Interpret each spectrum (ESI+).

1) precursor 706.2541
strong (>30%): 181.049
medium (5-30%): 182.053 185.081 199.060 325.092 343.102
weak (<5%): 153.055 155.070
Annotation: Fragments: 343.102 C15H19O9+, 199.060 C9H11O5+, 185.081 C9H13O4+, 181.049 C9H9O4+. C30H44NO18+; most likely C30H40O18 as [M+NH4]+. No structure assigned. Class: Tannins. Estimated probability 1.00. Retention 3.1 min.

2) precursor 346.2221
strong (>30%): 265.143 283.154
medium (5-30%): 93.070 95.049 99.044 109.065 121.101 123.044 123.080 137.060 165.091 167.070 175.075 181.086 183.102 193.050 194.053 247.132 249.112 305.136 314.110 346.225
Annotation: Fragments: 283.154 C15H23O5+, 265.143 C15H21O4+, 183.102 C10H15O3+, 137.060 C8H9O2+, 109.065 C7H9O+, 99.044 C5H7O2+. C17H32NO6+; most likely C17H28O6 as [M+NH4]+. No structure assigned. Estimated probability 0.92. Retention 3.1 min.

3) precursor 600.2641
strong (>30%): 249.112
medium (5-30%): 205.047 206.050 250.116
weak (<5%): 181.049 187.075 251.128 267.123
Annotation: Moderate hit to Lyoniresinol 9'-glucoside, COc1cc(C2c3c(cc(OC)c(O)c3OC)CC(CO)C2COC2OC(CO)C(O)C(O)C2O)cc(OC)c1O; C28H38O13 as [M+NH4]+. The formula is firmer than the structure. The spectrum does not separate it from COc1cc(C2c3cc(OC)c(OC4OC(CO)C(O)C(O)C4O)c(OC)c3CC(CO)C2CO)cc(OC)c1O. Retention 3.1 min.

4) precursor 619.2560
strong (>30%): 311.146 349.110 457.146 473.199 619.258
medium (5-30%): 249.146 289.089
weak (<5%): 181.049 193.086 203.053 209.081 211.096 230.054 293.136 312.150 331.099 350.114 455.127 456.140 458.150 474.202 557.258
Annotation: C26H44NaO15+; most likely C26H44O15 as [M+Na]+. No structure assigned. Estimated probability 0.94. Retention 3.2 min.

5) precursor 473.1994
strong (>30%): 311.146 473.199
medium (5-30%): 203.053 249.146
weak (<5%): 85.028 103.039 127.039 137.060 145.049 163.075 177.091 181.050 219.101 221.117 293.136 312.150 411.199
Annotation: C20H34NaO11+; most likely C20H34O11 as [M+Na]+. No structure assigned. Estimated probability 0.96. Retention 3.3 min.
Candidates for C20H34O11 [M+Na]+, with the chance of each: CC(CC=CCC(C)C(CC(=O)O)OC1OC(CO)C(O)C(O)C1O)C(O)CC(=O)O 10% | none of these 90%

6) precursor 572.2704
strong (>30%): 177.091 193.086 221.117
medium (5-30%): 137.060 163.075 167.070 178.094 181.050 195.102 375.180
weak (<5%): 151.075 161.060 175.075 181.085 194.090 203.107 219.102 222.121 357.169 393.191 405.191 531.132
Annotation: C27H42NO12+; most likely C27H38O12 as [M+NH4]+. No structure assigned. Estimated probability 0.99. Retention 3.3 min.

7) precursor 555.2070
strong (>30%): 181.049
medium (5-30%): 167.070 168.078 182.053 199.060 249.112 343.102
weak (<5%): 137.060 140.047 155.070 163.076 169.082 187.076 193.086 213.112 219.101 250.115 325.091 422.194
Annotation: Main product ions: 249.112 C14H17O4+, 181.049 C9H9O4+, 167.070 C9H11O3+. C26H35O13+; most likely C26H34O13 as [M+H]+. No structure assigned. Estimated probability 0.99. Retention 3.4 min.
Candidates for C26H34O13 [M+H]+, with the chance of each: COc1cc(C(=O)OCC2OC(Oc3c(OC)cc(CCCO)cc3OC)C(O)C(O)C2O)cc(OC)c1O (in silico) 13% | none of these 87%

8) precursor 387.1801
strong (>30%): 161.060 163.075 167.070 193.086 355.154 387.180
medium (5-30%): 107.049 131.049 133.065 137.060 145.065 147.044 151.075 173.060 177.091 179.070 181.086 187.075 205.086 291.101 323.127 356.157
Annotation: Composition C22H27O6+; not identified further. Estimated probability 0.95. Retention 3.4 min.
Candidates for C22H28O7 [M+H-H2O]+, with the chance of each: COCC=Cc1ccc(OC(CO)Cc2cc(OC)c(O)c(OC)c2)c(OC)c1 (in silico) 12% | COCC=Cc1ccc(OC(COC)C(O)c2ccc(O)c(OC)c2)c(OC)c1 8% | none of these 80%

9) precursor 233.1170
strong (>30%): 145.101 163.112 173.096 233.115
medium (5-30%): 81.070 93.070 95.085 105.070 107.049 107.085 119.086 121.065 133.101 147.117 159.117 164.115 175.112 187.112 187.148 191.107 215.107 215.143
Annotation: Unassigned. Retention 3.6 min.

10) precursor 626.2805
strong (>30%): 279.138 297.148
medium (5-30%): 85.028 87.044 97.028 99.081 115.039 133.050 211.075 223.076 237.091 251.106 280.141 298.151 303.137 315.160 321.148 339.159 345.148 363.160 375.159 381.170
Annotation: C30H44NO13+; most likely C30H40O13 as [M+NH4]+. No structure assigned. Estimated probability 0.99. Retention 3.6 min.

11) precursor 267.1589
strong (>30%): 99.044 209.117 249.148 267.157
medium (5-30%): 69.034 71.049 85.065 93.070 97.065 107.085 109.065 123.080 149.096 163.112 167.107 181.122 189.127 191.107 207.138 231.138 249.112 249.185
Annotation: No confident match or formula. Retention 3.6 min.

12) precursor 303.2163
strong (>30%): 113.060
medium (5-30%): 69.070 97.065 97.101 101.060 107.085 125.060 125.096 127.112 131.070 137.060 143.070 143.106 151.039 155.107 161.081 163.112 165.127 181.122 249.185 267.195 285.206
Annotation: Peaks explained: 267.195 C16H27O3+, 249.185 C16H25O2+, 113.060 C6H9O2+. C16H31O5+; most likely C16H30O5 as [M+H]+. No structure assigned. Estimated probability 0.84. Retention 3.7 min.

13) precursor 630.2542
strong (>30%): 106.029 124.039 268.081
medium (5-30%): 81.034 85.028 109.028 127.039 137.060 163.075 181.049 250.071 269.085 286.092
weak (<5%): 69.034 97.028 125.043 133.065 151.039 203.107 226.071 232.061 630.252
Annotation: Peaks explained: 268.081 C12H14NO6+, 124.039 C6H6NO2+, 106.029 C6H4NO+. Composition C32H40NO12+; not identified further. Estimated probability 0.99. Retention 3.7 min.

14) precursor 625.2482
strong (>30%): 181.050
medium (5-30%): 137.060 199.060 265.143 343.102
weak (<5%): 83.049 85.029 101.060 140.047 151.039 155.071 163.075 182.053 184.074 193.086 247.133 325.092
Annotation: Fragments: 265.143 C15H21O4+, 199.060 C9H11O5+, 181.050 C9H9O4+. C30H41O14+; most likely C30H40O14 as [M+H]+. No structure assigned. Estimated probability 0.96. Retention 3.7 min.
Candidates for C30H40O14 [M+H]+, with the chance of each: COc1cc(C(=O)OCC2OC(OC3CC4(C)COC(C)(C3)C4(O)C=CC(C)=CC(=O)O)C(O)C(O)C2O)cc(OC)c1O 22% | none of these 78%

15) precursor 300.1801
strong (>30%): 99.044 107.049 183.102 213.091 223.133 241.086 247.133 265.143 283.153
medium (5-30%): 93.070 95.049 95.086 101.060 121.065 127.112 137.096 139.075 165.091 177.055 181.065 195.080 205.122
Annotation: C15H26NO5+; most likely C15H22O5 as [M+NH4]+. No structure assigned. Estimated probability 0.94. Retention 3.8 min.

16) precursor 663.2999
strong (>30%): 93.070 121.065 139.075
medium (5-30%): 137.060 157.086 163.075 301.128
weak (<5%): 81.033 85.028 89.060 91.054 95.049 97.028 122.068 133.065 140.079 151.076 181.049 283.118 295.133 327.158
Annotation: Composition C34H47O13+; not identified further. Estimated probability 0.93. Retention 4.0 min.

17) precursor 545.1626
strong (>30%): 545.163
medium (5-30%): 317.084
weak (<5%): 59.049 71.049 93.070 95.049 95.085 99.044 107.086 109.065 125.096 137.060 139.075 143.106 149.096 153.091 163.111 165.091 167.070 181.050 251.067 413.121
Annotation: C25H30NaO12+; most likely C25H30O12 as [M+Na]+. No structure assigned. Estimated probability 0.99. Retention 4.0 min.

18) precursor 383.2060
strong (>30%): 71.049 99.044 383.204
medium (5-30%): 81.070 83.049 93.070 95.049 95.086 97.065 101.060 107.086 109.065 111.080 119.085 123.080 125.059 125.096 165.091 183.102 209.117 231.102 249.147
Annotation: Best ion formula, uncertain: C20H31O7+. This ion alone may not settle the call. Estimated probability 0.70. Retention 4.4 min.

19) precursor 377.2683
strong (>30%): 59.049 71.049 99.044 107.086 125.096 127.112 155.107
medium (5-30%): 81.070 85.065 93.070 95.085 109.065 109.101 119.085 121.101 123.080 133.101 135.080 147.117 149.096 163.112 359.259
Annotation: Main product ions: 155.107 C9H15O2+, 127.112 C8H15O+, 107.086 C8H11+, 99.044 C5H7O2+, 71.049 C4H7O+, 59.049 C3H7O+. Composition C23H37O4+; not identified further. Estimated probability 0.99. Retention 4.6 min.

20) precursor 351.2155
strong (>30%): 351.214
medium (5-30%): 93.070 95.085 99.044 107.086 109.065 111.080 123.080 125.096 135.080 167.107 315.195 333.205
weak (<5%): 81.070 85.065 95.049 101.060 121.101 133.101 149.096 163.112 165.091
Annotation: Unknown. Retention 4.8 min.

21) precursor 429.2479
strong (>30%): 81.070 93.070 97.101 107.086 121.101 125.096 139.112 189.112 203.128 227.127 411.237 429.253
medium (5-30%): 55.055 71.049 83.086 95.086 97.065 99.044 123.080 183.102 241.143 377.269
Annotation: No confident match or formula. Retention 5.0 min.

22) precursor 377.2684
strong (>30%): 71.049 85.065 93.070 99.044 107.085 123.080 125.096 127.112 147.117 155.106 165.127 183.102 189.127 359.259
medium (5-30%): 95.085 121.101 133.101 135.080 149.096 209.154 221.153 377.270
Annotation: Main product ions: 183.102 C10H15O3+, 155.106 C9H15O2+, 127.112 C8H15O+. Precursor ion composition C23H37O4+; no structure assigned. Retention 5.1 min.

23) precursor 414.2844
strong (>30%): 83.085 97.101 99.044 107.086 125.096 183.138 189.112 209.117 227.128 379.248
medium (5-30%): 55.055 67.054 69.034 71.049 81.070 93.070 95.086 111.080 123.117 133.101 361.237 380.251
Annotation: Fragment formulas: 379.248 C22H35O5+, 209.117 C12H17O3+, 189.112 C9H17O4+, 97.101 C7H13+. C22H40NO6+; most likely C22H36O6 as [M+NH4]+. No structure assigned. Estimated probability 0.95. Retention 5.2 min.

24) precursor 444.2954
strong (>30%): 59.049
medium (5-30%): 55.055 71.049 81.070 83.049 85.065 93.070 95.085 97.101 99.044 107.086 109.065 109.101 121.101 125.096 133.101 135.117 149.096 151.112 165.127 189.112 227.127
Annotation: Fragment formulas: 107.086 C8H11+, 99.044 C5H7O2+, 93.070 C7H9+, 59.049 C3H7O+. Composition C23H42NO7+; not identified further. Estimated probability 0.98. Retention 5.3 min.

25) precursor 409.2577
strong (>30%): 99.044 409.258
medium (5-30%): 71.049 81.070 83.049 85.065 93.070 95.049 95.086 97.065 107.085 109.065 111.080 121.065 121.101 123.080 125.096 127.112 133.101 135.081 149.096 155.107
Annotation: Best ion formula, uncertain: C23H37O6+. This ion alone may not settle the call. Estimated probability 0.52. Retention 5.4 min.

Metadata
Instrument: Q Exactive
This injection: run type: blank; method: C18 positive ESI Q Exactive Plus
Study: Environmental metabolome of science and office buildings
Keywords: built environment
